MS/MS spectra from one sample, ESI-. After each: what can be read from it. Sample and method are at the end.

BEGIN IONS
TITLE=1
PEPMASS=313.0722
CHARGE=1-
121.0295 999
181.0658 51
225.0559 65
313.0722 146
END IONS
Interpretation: C17H13O6-; most likely C17H14O6 as [M-H]-. No structure assigned. Energy setting: 27.5.
Peak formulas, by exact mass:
  121.0295: C7H5O2-
  181.0658: C13H9O-
  225.0559: C14H9O3- (loss of C3H4O3)
  313.0722: precursor

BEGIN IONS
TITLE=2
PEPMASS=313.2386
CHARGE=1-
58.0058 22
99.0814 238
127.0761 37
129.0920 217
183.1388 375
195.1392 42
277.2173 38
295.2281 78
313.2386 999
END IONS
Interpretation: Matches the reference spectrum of FA 18:1;O2: C18H34O4, ion [M-H]-. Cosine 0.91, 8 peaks. Energy setting: 27.5.
Peak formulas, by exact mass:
  99.0814: C6H11O-
  127.0761: C7H11O2-
  129.0920: C7H13O2-
  183.1388: C11H19O2-
  195.1392: C12H19O2-
  277.2173: C18H29O2- (loss of 2 H2O)
  295.2281: C18H31O3- (loss of H2O)
  313.2386: precursor

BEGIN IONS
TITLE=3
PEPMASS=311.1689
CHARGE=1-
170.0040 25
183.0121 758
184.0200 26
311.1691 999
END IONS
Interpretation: C17H27O3S-; most likely C17H28O3S as [M-H]-. No structure assigned. Energy setting: 27.5.
Candidates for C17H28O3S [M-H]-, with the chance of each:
  4-undecan-3-ylbenzenesulfonic acid, CCCCCCCCC(CC)c1ccc(S(=O)(=O)O)cc1 (13%)
  4-undecan-6-ylbenzenesulfonic acid, CCCCCC(CCCCC)c1ccc(S(=O)(=O)O)cc1 (11%)
  C11-LAS, CCCCCCC(CCCC)c1ccc(S(=O)(=O)O)cc1 (7%)
  4-undecan-2-ylbenzenesulfonic acid, CCCCCCCCCC(C)c1ccc(S(=O)(=O)O)cc1 (7%)
  none of these (62%)
Peak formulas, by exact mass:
  183.0121: C8H7O3S-
  311.1691: precursor

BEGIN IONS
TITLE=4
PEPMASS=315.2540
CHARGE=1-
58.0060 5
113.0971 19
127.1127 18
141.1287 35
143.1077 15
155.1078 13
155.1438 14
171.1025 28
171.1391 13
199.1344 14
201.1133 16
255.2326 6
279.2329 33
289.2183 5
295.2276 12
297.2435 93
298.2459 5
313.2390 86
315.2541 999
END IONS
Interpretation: Putatively 9,10-Dihydroxystearic acid (C18H36O4, [M-H]-): CCCCCCCCC(O)C(O)CCCCCCCC(=O)O In shorthand, FA 18:0;O2. Chain isomers are possible. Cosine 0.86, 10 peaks. Energy setting: 27.5.
Peak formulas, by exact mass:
  127.1127: C8H15O-
  141.1287: C9H17O-
  155.1078: C9H15O2-
  171.1025: C9H15O3-
  171.1391: C10H19O2-
  201.1133: C10H17O4-
  279.2329: C18H31O2- (loss of 2 H2O)
  297.2435: C18H33O3- (loss of H2O)
  315.2541: precursor

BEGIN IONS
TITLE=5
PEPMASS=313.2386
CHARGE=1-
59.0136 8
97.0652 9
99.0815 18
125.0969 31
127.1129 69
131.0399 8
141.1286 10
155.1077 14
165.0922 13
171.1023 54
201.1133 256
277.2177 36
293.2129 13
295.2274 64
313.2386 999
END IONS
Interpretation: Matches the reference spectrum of FA 18:1;O2: C18H34O4, ion [M-H]-. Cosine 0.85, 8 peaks. Energy setting: 27.5.
Peak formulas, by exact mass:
  125.0969: C8H13O-
  127.1129: C8H15O-
  155.1077: C9H15O2-
  165.0922: C10H13O2-
  171.1023: C9H15O3-
  201.1133: C10H17O4-
  277.2177: C18H29O2- (loss of 2 H2O)
  295.2274: C18H31O3- (loss of H2O)
  313.2386: precursor

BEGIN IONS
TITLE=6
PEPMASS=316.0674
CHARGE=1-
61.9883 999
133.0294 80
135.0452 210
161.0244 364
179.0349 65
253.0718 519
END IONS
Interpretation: Formula only (level 4): ion C12H14NO9-; adduct uncertain. Energy setting: 27.5.
Peak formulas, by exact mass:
  133.0294: C8H5O2-
  135.0452: C8H7O2-
  161.0244: C9H5O3-
  179.0349: C9H7O4-

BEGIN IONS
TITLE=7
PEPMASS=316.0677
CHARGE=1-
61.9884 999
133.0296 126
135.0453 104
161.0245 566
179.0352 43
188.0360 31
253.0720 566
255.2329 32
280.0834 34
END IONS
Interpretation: The ion is best explained as C12H14NO9-. Energy setting: 27.5.
Peak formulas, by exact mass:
  133.0296: C8H5O2-
  135.0453: C8H7O2-
  161.0245: C9H5O3-
  179.0352: C9H7O4-

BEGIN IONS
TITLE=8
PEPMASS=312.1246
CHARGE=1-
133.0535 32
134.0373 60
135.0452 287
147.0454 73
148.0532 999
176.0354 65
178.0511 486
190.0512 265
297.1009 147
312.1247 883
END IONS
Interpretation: [M-H]- of feruloyltyramine (C18H19NO4); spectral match. COc1cc(C=CC(=O)NCCc2ccc(O)cc2)ccc1O Regioisomers cannot be ruled out by MS2. Energy setting: 27.5.
Peak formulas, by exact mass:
  135.0452: C8H7O2-
  147.0454: C9H7O2- from *C=Cc1ccc(O)c(OC)c1
  148.0532: C9H8O2-•
  176.0354: C9H6NO3-
  178.0511: C9H8NO3-
  190.0512: C10H8NO3- from *NC(=O)C=Cc1ccc(O)c(OC)c1
  297.1009: C17H15NO4-•
  312.1247: precursor

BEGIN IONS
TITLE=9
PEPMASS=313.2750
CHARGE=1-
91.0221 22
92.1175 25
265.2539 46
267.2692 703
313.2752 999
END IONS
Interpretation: The ion is C19H37O3-. Energy setting: 27.5.
Peak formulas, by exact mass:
  265.2539: C18H33O- (loss of CH4O2)
  267.2692: C18H35O- (loss of CH2O2)
  313.2752: precursor

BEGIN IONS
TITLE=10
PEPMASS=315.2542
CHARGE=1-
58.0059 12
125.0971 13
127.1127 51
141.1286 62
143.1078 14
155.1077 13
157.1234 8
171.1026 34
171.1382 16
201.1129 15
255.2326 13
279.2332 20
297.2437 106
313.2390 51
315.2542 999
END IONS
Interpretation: Putatively 9,10-Dihydroxystearic acid (C18H36O4, [M-H]-): CCCCCCCCC(O)C(O)CCCCCCCC(=O)O Shorthand FA 18:0;O2. The spectrum does not place double bonds or branches. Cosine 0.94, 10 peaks. Energy setting: 27.5.
Peak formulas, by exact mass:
  127.1127: C8H15O-
  141.1286: C9H17O-
  155.1077: C9H15O2-
  171.1026: C9H15O3-
  171.1382: C10H19O2-
  201.1129: C10H17O4-
  279.2332: C18H31O2- (loss of 2 H2O)
  297.2437: C18H33O3- (loss of H2O)
  315.2542: precursor

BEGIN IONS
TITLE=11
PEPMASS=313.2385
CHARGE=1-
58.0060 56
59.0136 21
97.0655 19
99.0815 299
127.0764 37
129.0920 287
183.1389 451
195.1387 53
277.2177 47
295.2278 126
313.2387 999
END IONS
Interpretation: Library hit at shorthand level: FA 18:1;O2 | C18H34O4 | [M-H]-. The places of the oxygens and of any double bond are not determined. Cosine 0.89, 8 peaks. Energy setting: 27.5.
Peak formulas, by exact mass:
  99.0815: C6H11O-
  127.0764: C7H11O2-
  129.0920: C7H13O2-
  183.1389: C11H19O2-
  195.1387: C12H19O2-
  277.2177: C18H29O2- (loss of 2 H2O)
  295.2278: C18H31O3- (loss of H2O)
  313.2387: precursor

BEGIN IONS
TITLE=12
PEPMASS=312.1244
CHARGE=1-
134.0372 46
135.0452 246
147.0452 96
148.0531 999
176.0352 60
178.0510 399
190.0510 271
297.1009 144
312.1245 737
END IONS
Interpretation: Putatively feruloyltyramine (C18H19NO4, [M-H]-): COc1cc(C=CC(=O)NCCc2ccc(O)cc2)ccc1O. Energy setting: 27.5.
Peak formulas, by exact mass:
  135.0452: C8H7O2-
  147.0452: C9H7O2- from *C=Cc1ccc(O)c(OC)c1
  148.0531: C9H8O2-•
  176.0352: C9H6NO3-
  178.0510: C9H8NO3-
  190.0510: C10H8NO3- from *NC(=O)C=Cc1ccc(O)c(OC)c1
  297.1009: C17H15NO4-•
  312.1245: precursor

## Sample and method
Species named by the depositors: Zea mays
MS platform: Q Exactive
Data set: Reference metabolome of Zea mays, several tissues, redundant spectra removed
